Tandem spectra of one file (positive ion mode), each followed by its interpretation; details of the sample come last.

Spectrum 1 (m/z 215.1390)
# VS [above 60% of base peak]
70.0655 [C4H8N+]
# S [25-60%]
116.0707 [C5H10NO2+]
# M [5-25%]
215.1396 [precursor],72.0811 [C4H10N+],169.0609
# W [below 5%]
86.0965 [C5H12N+],125.0709,71.0688,84.0445 [C4H6NO+]
Which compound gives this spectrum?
Formula C10H18N2O3, ion [M+H]+. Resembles H-Pro-Val-OH (CC(C)C(NC(=O)C1CCCN1)C(=O)O) but not peak for peak; possibly an isomer. Retention time: 0.4 min.

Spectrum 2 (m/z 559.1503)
# VS [above 60% of base peak]
159.0279
# S [25-60%]
291.0697
# M [5-25%]
136.0618 [C5H6N5+]
# W [below 5%]
292.0724,198.9687
Which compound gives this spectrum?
Composition C20H24N8NaO10+; not identified further. Class: Purine nucleosides. (p = 0.99). Retention time: 0.4 min.
Possible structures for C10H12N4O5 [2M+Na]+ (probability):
Inosine, O=c1nc[nH]c2c1ncn2C1OC(CO)C(O)C1O 0.30
something else 0.70

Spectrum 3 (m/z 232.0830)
# VS [above 60% of base peak]
136.0619 [C5H6N5+],162.0776 [C7H8N5+],232.0831 [precursor]
# M [5-25%]
97.0287 [C5H5O2+],161.0698,189.0635
# W [below 5%]
86.0964,174.1280,129.0284,214.0722
Which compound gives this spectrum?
Composition C10H10N5O2+; not identified further. Class: Imidazopyrimidines. (p = 0.98). Retention time: 0.5 min.

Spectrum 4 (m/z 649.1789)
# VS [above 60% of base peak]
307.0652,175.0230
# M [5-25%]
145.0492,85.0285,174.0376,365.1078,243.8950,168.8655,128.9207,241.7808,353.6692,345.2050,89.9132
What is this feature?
Not annotated. Retention time: 0.5 min.

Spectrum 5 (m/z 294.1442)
# VS [above 60% of base peak]
120.0808 [C8H10N+],147.0765 [C5H11N2O3+]
# S [25-60%]
130.0499 [C5H8NO3+]
# M [5-25%]
84.0445 [C4H6NO+],136.0758 [C8H10NO+],84.0809,294.1448 [precursor],182.0812,277.1183,165.1024,165.0547
# W [below 5%]
121.0842,129.1021 [C6H13N2O+],247.1080,101.0710,130.0865,205.1058,131.0484,147.1126,248.1105
Identity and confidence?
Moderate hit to Phe-Gln, NC(=O)CCC(NC(=O)C(N)Cc1ccccc1)C(=O)O; C14H19N3O4 as [M+H]+. The formula is firmer than the structure. Compound class: Carboxylic acids and derivatives. Retention time: 0.4 min.

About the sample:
Sample origin: Mus musculus
MS platform: Q Exactive
Study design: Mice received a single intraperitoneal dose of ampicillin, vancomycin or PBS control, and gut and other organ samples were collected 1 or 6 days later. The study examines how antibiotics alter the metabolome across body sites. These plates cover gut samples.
This injection: method: reverse phase C18, positive ESI, Q Exactive; material: pancreas; extract: methanol-water (1:1)
Project: ABX 3D Mouse Plates 1-16
Keywords: 3DMouse
Accession: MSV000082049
